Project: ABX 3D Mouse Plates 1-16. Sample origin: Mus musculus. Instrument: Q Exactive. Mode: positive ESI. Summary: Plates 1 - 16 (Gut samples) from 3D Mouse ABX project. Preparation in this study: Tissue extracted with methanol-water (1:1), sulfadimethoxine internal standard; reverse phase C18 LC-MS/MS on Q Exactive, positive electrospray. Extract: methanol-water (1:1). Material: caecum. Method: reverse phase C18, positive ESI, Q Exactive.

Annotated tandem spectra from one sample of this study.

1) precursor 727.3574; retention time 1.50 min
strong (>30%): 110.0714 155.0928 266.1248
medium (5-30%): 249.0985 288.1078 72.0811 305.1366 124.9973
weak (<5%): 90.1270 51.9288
Ion formula C30H51N10O9S+; adduct and structure open.
Assigned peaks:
- m/z 72.0811 C4H10N+
- m/z 110.0714 C5H8N3+
- m/z 155.0928 C6H11N4O+

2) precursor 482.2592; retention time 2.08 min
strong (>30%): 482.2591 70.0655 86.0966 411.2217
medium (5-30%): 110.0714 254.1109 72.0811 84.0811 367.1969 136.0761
Ion C20H37N5NaO7+, likely [M+Na]+ of C20H37N5O7; structure open. Another ion of the same compound would help confirm this.
Assigned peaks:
- m/z 70.0655 C4H8N+
- m/z 72.0811 C4H10N+
- m/z 84.0811 C5H10N+
- m/z 86.0966 C5H12N+
- m/z 110.0714 C5H8N3+
- m/z 136.0761 C8H10NO+
- m/z 411.2217 C17H32N4NaO6+ (loss of C3H5NO)
- m/z 482.2591 C20H37N5NaO7+ (precursor)

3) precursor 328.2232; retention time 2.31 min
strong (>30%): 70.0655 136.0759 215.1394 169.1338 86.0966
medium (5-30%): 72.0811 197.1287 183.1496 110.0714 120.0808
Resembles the [M+H]+ spectrum of diprotin A (CCC(C)C(N)C(=O)N1CCCC1C(=O)NC(C(=O)O)C(C)CC, m/z 342.2387); the precursor differs by -CH2. Ion C16H30N3O4+, neutral C16H29N3O4. Treat the relationship as a lead only.
Assigned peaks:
- m/z 70.0655 C4H8N+
- m/z 72.0811 C4H10N+
- m/z 86.0966 C5H12N+
- m/z 169.1338 C9H17N2O+
- m/z 183.1496 C10H19N2O+
- m/z 197.1287 C10H17N2O2+
- m/z 215.1394 C10H19N2O3+
